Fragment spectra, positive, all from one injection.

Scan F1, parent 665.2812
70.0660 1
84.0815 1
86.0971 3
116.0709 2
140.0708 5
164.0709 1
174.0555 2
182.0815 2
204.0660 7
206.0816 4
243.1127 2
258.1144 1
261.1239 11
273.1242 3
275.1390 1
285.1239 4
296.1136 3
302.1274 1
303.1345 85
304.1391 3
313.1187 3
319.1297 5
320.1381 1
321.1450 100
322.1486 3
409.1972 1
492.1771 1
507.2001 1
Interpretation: Unassigned. tR 607 s.

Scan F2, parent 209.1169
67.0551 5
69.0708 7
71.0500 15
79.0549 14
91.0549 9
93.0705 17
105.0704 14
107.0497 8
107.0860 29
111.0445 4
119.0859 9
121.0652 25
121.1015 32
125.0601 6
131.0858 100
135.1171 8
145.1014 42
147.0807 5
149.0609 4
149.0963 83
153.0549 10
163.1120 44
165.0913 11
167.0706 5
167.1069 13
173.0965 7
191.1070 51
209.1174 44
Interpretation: The ion is C12H17O3+. tR 608 s.
Peak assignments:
  67.0551 C5H7+
  69.0708 C5H9+
  71.0500 C4H7O+
  79.0549 C6H7+
  91.0549 C7H7+
  93.0705 C7H9+
  105.0704 C8H9+
  107.0497 C7H7O+
  107.0860 C8H11+
  111.0445 C6H7O2+
  119.0859 C9H11+
  121.0652 C8H9O+
  121.1015 C9H13+
  125.0601 C7H9O2+
  131.0858 C10H11+
  135.1171 C10H15+
  145.1014 C11H13+
  147.0807 C10H11O+
  149.0609 C9H9O2+
  149.0963 C10H13O+
  153.0549 C8H9O3+
  163.1120 C11H15O+
  165.0913 C10H13O2+
  167.0706 C9H11O3+
  167.1069 C10H15O2+
  173.0965 C12H13O+
  191.1070 C12H15O2+
  209.1174 C12H17O3+ precursor

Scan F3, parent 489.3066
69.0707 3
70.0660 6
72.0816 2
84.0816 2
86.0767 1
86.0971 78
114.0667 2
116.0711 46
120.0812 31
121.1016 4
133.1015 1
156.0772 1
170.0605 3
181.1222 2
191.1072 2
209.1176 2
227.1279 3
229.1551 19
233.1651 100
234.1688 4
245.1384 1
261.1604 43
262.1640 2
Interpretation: The ion is C26H41N4O5+. tR 608 s.
Peak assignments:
  70.0660 C4H8N+
  86.0971 C5H12N+
  116.0711 C5H10NO2+
  120.0812 C8H10N+
  121.1016 C9H13+
  229.1551 C11H21N2O3+
  233.1651 C14H21N2O+
  261.1604 C15H21N2O2+

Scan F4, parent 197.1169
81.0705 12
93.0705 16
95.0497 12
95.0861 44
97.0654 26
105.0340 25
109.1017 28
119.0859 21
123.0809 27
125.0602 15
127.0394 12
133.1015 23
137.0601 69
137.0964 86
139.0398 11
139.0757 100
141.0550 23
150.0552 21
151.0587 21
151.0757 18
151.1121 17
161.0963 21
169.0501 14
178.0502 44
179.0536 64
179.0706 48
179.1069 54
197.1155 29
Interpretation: The ion is C11H17O3+. tR 609 s.
Peak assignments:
  81.0705 C6H9+
  93.0705 C7H9+
  95.0497 C6H7O+
  95.0861 C7H11+
  97.0654 C6H9O+
  105.0340 C7H5O+
  109.1017 C8H13+
  119.0859 C9H11+
  123.0809 C8H11O+
  125.0602 C7H9O2+
  127.0394 C6H7O3+
  133.1015 C10H13+
  137.0601 C8H9O2+
  137.0964 C9H13O+
  139.0398 C7H7O3+
  139.0757 C8H11O2+
  141.0550 C7H9O3+
  151.0757 C9H11O2+
  151.1121 C10H15O+
  161.0963 C11H13O+
  179.1069 C11H15O2+

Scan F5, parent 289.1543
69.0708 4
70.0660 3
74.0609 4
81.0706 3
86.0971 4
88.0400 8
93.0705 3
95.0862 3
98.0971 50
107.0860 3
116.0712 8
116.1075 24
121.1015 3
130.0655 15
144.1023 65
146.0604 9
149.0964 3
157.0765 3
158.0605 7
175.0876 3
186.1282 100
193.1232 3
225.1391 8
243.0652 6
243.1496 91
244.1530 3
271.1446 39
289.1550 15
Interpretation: Likely formula C16H20N2O3 ([M+H]+, ion C16H21N2O3+). tR 609 s.
Peak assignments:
  69.0708 C5H9+
  86.0971 C5H12N+
  88.0400 C3H6NO2+
  98.0971 C6H12N+
  116.0712 C5H10NO2+
  116.1075 C6H14NO+
  130.0655 C9H8N+
  144.1023 C7H14NO2+
  146.0604 C9H8NO+
  158.0605 C10H8NO+
  186.1282 C13H16N+
  225.1391 C15H17N2+
  243.1496 C15H19N2O+
  271.1446 C16H19N2O2+
  289.1550 C16H21N2O3+ precursor
Chance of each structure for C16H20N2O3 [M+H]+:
  CCC(C)C(NCC(=O)c1c[nH]c2ccccc12)C(=O)O (in silico) 15%
  not listed 85%

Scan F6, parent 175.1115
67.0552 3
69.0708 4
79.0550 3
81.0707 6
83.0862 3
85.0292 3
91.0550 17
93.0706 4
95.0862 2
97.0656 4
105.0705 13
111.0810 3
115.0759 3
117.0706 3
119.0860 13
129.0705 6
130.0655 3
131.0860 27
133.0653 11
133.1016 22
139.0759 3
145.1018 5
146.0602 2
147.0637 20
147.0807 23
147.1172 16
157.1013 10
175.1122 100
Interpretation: The ion is C12H15O+. tR 610 s.
Peak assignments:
  67.0552 C5H7+
  69.0708 C5H9+
  79.0550 C6H7+
  81.0707 C6H9+
  83.0862 C6H11+
  91.0550 C7H7+
  93.0706 C7H9+
  95.0862 C7H11+
  97.0656 C6H9O+
  105.0705 C8H9+
  111.0810 C7H11O+
  117.0706 C9H9+
  119.0860 C9H11+
  129.0705 C10H9+
  131.0860 C10H11+
  133.0653 C9H9O+
  133.1016 C10H13+
  145.1018 C11H13+
  147.0807 C10H11O+
  147.1172 C11H15+
  157.1013 C12H13+
  175.1122 C12H15O+ precursor

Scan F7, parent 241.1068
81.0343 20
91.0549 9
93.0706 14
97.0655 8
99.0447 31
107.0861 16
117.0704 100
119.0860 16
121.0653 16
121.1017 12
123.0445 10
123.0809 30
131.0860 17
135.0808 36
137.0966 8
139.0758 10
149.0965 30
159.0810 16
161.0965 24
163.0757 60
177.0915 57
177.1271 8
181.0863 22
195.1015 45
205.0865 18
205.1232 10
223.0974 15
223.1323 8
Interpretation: Likely formula C12H16O5 ([M+H]+, ion C12H17O5+). tR 610 s.
Peak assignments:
  81.0343 C5H5O+
  91.0549 C7H7+
  93.0706 C7H9+
  97.0655 C6H9O+
  99.0447 C5H7O2+
  107.0861 C8H11+
  117.0704 C9H9+
  119.0860 C9H11+
  121.0653 C8H9O+
  121.1017 C9H13+
  123.0445 C7H7O2+
  123.0809 C8H11O+
  131.0860 C10H11+
  135.0808 C9H11O+
  137.0966 C9H13O+
  139.0758 C8H11O2+
  149.0965 C10H13O+
  159.0810 C11H11O+
  161.0965 C11H13O+
  163.0757 C10H11O2+
  177.0915 C11H13O2+
  181.0863 C10H13O3+
  195.1015 C11H15O3+
  205.0865 C12H13O3+
  223.0974 C12H15O4+
Chance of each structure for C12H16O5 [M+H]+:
  2-carboxyethyl-5-furanpentanoic acid, O=C(O)CCCCc1ccc(CCC(=O)O)o1 18%
  3-methyl-5-carboxypropyl-2-furanpropanoic acid, Cc1cc(CCCC(=O)O)oc1CCC(=O)O 4%
  not listed 78%

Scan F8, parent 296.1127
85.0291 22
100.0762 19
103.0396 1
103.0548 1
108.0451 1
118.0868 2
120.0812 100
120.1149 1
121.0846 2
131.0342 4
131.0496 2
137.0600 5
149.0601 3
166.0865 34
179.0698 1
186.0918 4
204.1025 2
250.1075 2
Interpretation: Likely formula C14H17NO6 ([M+H]+, ion C14H18NO6+). tR 611 s.
Peak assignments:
  85.0291 C4H5O2+
  100.0762 C5H10NO+
  120.0812 C8H10N+
  137.0600 C8H9O2+
  166.0865 C9H12NO2+
Chance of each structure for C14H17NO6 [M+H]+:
  O=C(CCC(O)C(=O)O)NC(Cc1ccccc1)C(=O)O (in silico) 20%
  2-[[(1R)-1-carboxy-2-phenylethyl]amino]pentanedioic acid, O=C(O)CCC(NC(Cc1ccccc1)C(=O)O)C(=O)O 3%
  not listed 77%

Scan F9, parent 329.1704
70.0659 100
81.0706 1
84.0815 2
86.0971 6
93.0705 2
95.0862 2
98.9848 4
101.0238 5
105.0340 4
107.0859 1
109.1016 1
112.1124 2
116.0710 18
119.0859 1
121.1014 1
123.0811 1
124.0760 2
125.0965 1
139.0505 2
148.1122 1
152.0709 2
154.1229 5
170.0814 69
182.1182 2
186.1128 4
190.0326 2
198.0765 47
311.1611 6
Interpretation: Likely formula C15H24N2O6 ([M+H]+, ion C15H25N2O6+). Class: Carboxylic acids and derivatives. tR 611 s.
Peak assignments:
  70.0659 C4H8N+
  86.0971 C5H12N+
  101.0238 C4H5O3+
  116.0710 C5H10NO2+
  154.1229 C9H16NO+
  170.0814 C8H12NO3+
  186.1128 C9H16NO3+
  198.0765 C9H12NO4+
  311.1611 C15H23N2O5+

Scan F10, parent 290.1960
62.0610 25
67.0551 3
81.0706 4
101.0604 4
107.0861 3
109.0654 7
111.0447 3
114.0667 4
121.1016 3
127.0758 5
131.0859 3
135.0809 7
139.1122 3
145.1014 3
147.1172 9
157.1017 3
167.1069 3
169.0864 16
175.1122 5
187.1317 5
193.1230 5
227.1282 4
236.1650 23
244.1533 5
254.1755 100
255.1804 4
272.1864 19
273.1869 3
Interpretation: Ion C14H28NO5+; neutral C14H27NO5, RDBE 2; structure open. tR 612 s.
Peak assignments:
  62.0610 C2H8NO+
  101.0604 C5H9O2+
  109.0654 C7H9O+
  127.0758 C7H11O2+
  135.0809 C9H11O+
  147.1172 C11H15+
  175.1122 C12H15O+
  193.1230 C12H17O2+
  236.1650 C14H22NO2+
  254.1755 C14H24NO3+
  272.1864 C14H26NO4+

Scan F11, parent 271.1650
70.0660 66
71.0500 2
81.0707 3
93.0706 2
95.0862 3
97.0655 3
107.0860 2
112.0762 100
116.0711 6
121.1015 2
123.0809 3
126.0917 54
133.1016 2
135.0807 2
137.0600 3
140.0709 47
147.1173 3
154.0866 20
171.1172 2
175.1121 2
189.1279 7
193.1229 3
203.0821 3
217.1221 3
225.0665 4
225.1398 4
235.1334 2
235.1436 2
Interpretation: Likely formula C13H22N2O4 ([M+H]+, ion C13H23N2O4+). tR 612 s.
Peak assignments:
  70.0660 C4H8N+
  112.0762 C6H10NO+
  116.0711 C5H10NO2+
  126.0917 C7H12NO+
  140.0709 C7H10NO2+
  154.0866 C8H12NO2+

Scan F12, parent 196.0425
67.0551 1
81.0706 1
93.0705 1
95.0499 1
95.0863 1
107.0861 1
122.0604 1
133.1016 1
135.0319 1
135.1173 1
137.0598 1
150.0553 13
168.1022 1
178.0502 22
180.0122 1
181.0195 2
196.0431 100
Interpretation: Not annotated. tR 612 s.

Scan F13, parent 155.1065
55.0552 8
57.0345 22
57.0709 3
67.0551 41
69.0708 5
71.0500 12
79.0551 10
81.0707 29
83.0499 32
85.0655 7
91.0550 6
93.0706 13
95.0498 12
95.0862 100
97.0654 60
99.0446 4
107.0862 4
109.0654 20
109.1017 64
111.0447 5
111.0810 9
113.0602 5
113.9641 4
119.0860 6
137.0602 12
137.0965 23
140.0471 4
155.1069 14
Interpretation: The ion is C9H15O2+. tR 613 s.
Peak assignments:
  55.0552 C4H7+
  57.0345 C3H5O+
  67.0551 C5H7+
  69.0708 C5H9+
  71.0500 C4H7O+
  79.0551 C6H7+
  81.0707 C6H9+
  83.0499 C5H7O+
  85.0655 C5H9O+
  91.0550 C7H7+
  93.0706 C7H9+
  95.0498 C6H7O+
  95.0862 C7H11+
  97.0654 C6H9O+
  107.0862 C8H11+
  109.0654 C7H9O+
  109.1017 C8H13+
  111.0447 C6H7O2+
  111.0810 C7H11O+
  113.0602 C6H9O2+
  119.0860 C9H11+
  137.0965 C9H13O+
  155.1069 C9H15O2+ precursor

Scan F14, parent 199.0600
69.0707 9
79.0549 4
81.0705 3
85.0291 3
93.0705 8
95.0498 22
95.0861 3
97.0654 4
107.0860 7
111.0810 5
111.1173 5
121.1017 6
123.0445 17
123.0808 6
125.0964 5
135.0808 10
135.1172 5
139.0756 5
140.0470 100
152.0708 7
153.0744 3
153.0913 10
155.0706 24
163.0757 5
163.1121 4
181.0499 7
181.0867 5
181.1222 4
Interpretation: Tentative: Syringic acid (C9H10O5, [M+H]+), COc1cc(C(=O)O)cc(OC)c1O, or a close isomer. tR 613 s.
Peak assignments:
  79.0549 C6H7+
  95.0498 C6H7O+
  123.0445 C7H7O2+
  140.0470 C7H8O3+•
  155.0706 C8H11O3+
  181.0499 C9H9O4+

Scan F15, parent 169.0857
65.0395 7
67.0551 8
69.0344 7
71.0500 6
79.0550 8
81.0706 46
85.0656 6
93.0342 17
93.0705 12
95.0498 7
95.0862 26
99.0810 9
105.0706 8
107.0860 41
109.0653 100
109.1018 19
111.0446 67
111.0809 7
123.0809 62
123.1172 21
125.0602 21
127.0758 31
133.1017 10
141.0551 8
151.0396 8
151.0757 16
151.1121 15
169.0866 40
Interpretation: The ion is C9H13O3+. tR 614 s.
Peak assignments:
  65.0395 C5H5+
  67.0551 C5H7+
  69.0344 C4H5O+
  71.0500 C4H7O+
  79.0550 C6H7+
  81.0706 C6H9+
  85.0656 C5H9O+
  93.0342 C6H5O+
  93.0705 C7H9+
  95.0498 C6H7O+
  95.0862 C7H11+
  99.0810 C6H11O+
  105.0706 C8H9+
  107.0860 C8H11+
  109.0653 C7H9O+
  111.0446 C6H7O2+
  111.0809 C7H11O+
  123.0809 C8H11O+
  125.0602 C7H9O2+
  127.0758 C7H11O2+
  141.0551 C7H9O3+
  151.0757 C9H11O2+
  169.0866 C9H13O3+ precursor

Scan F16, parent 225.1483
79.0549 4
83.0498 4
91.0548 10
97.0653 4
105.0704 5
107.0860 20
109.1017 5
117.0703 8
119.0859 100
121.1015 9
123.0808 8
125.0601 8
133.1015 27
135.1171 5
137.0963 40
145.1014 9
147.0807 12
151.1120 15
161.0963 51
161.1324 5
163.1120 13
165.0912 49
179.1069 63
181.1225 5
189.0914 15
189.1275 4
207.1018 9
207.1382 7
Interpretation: Likely formula C13H20O3 ([M+H]+, ion C13H21O3+). tR 614 s.
Peak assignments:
  83.0498 C5H7O+
  91.0548 C7H7+
  105.0704 C8H9+
  107.0860 C8H11+
  109.1017 C8H13+
  117.0703 C9H9+
  119.0859 C9H11+
  121.1015 C9H13+
  123.0808 C8H11O+
  125.0601 C7H9O2+
  133.1015 C10H13+
  135.1171 C10H15+
  137.0963 C9H13O+
  145.1014 C11H13+
  147.0807 C10H11O+
  151.1120 C10H15O+
  161.0963 C11H13O+
  161.1324 C12H17+
  163.1120 C11H15O+
  165.0912 C10H13O2+
  179.1069 C11H15O2+
  181.1225 C11H17O2+
  189.1275 C13H17O+
  207.1382 C13H19O2+

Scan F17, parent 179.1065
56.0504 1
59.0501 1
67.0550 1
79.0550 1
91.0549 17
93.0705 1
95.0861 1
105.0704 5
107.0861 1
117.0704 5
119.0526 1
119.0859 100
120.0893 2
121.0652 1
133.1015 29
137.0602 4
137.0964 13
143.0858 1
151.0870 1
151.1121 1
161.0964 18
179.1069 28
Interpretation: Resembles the [M+H-H2O]+ spectrum of 3-hydroxy-4,6-nonadienoic acid (CCC=CC=CC(O)CC(=O)O, m/z 153.0910); the precursor differs by +C2H2. Ion formula C11H15O2+. Reads as C2H2 more (two carbons and a double bond). Treat the relationship as a lead only. Possibly an in-source product of F16. tR 614 s.
Peak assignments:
  67.0550 C5H7+
  79.0550 C6H7+
  91.0549 C7H7+
  93.0705 C7H9+
  105.0704 C8H9+
  107.0861 C8H11+
  117.0704 C9H9+
  119.0859 C9H11+
  121.0652 C8H9O+
  133.1015 C10H13+
  137.0602 C8H9O2+
  137.0964 C9H13O+
  143.0858 C11H11+
  161.0964 C11H13O+
  179.1069 C11H15O2+ precursor

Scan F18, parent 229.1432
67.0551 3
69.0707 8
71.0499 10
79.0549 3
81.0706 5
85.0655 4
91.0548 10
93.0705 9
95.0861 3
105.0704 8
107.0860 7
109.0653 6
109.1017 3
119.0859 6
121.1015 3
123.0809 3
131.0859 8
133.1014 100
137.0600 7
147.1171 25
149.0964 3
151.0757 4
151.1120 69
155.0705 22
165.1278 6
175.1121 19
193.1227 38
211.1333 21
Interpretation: Level 3: related to the [M+H]+ ion of 12-hydroxyjasmonic acid, O=C(O)CC1CCC(=O)C1CC=CCCO, with +H2 (+2.0157 Da). That gives C12H20O4 ([M+H]+). The formula is firmer than the structure. tR 615 s.
Peak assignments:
  79.0549 C6H7+
  81.0706 C6H9+
  85.0655 C5H9O+
  91.0548 C7H7+
  93.0705 C7H9+
  95.0861 C7H11+
  105.0704 C8H9+
  107.0860 C8H11+
  109.0653 C7H9O+
  109.1017 C8H13+
  119.0859 C9H11+
  121.1015 C9H13+
  123.0809 C8H11O+
  131.0859 C10H11+
  133.1014 C10H13+
  147.1171 C11H15+
  149.0964 C10H13O+
  151.0757 C9H11O2+
  151.1120 C10H15O+
  155.0705 C8H11O3+
  165.1278 C11H17O+
  175.1121 C12H15O+
  193.1227 C12H17O2+
  211.1333 C12H19O3+

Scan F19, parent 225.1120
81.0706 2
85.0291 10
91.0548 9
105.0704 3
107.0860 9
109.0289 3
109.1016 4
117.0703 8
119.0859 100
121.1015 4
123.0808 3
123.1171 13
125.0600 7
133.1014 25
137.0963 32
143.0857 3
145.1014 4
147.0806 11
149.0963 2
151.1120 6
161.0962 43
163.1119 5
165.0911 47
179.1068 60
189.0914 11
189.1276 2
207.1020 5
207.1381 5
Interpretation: The ion is C12H17O4+. tR 615 s.
Peak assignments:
  85.0291 C4H5O2+
  91.0548 C7H7+
  107.0860 C8H11+
  117.0703 C9H9+
  119.0859 C9H11+
  121.1015 C9H13+
  123.1171 C9H15+
  125.0600 C7H9O2+
  133.1014 C10H13+
  137.0963 C9H13O+
  147.0806 C10H11O+
  151.1120 C10H15O+
  161.0962 C11H13O+
  163.1119 C11H15O+
  165.0911 C10H13O2+
  179.1068 C11H15O2+
  189.0914 C12H13O2+
  207.1020 C12H15O3+

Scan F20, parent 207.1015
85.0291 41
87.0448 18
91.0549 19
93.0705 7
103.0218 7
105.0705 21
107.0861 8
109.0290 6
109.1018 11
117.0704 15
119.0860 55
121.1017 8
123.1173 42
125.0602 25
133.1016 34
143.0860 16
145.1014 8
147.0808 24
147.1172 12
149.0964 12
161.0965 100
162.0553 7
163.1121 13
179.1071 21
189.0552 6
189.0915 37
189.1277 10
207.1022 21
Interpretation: The ion is C12H15O3+. tR 616 s.
Peak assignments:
  85.0291 C4H5O2+
  87.0448 C4H7O2+
  91.0549 C7H7+
  93.0705 C7H9+
  105.0705 C8H9+
  107.0861 C8H11+
  109.0290 C6H5O2+
  109.1018 C8H13+
  117.0704 C9H9+
  119.0860 C9H11+
  121.1017 C9H13+
  123.1173 C9H15+
  125.0602 C7H9O2+
  133.1016 C10H13+
  143.0860 C11H11+
  145.1014 C11H13+
  147.0808 C10H11O+
  149.0964 C10H13O+
  161.0965 C11H13O+
  163.1121 C11H15O+
  179.1071 C11H15O2+
  189.0915 C12H13O2+
  207.1022 C12H15O3+ precursor

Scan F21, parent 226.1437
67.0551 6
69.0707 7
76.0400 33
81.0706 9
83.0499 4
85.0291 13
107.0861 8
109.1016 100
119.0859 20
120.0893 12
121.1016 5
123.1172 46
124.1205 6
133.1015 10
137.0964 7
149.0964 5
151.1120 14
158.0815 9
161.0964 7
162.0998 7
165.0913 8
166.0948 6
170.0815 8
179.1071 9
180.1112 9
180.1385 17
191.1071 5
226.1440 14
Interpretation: The ion is C12H20NO3+. tR 617 s.
Peak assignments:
  67.0551 C5H7+
  69.0707 C5H9+
  76.0400 C2H6NO2+
  81.0706 C6H9+
  83.0499 C5H7O+
  85.0291 C4H5O2+
  107.0861 C8H11+
  109.1016 C8H13+
  119.0859 C9H11+
  121.1016 C9H13+
  123.1172 C9H15+
  133.1015 C10H13+
  137.0964 C9H13O+
  149.0964 C10H13O+
  151.1120 C10H15O+
  158.0815 C7H12NO3+
  161.0964 C11H13O+
  165.0913 C10H13O2+
  170.0815 C8H12NO3+
  179.1071 C11H15O2+
  180.1385 C11H18NO+
  191.1071 C12H15O2+
  226.1440 C12H20NO3+ precursor

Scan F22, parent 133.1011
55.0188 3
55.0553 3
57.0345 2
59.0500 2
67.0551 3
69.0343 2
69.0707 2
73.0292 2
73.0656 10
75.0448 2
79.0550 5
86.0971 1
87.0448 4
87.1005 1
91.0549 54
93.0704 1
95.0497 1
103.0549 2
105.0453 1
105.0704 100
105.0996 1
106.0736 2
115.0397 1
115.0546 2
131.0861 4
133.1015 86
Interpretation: The ion is C10H13+. tR 618 s.
Peak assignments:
  79.0550 C6H7+
  91.0549 C7H7+
  105.0704 C8H9+
  133.1015 C10H13+ precursor

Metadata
Organism or sample type: Mus musculus
Instrument: Q-Exactive
Study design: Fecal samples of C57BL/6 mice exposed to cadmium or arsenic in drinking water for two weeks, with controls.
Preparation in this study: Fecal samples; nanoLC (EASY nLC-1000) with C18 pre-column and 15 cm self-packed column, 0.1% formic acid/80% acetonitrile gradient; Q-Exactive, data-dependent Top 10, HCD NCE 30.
Time: 2 weeks exposure
Material: feces
Method: nanoLC Q-Exactive positive DDA
Strain: C57BL/6
Medium: drinking water
Study: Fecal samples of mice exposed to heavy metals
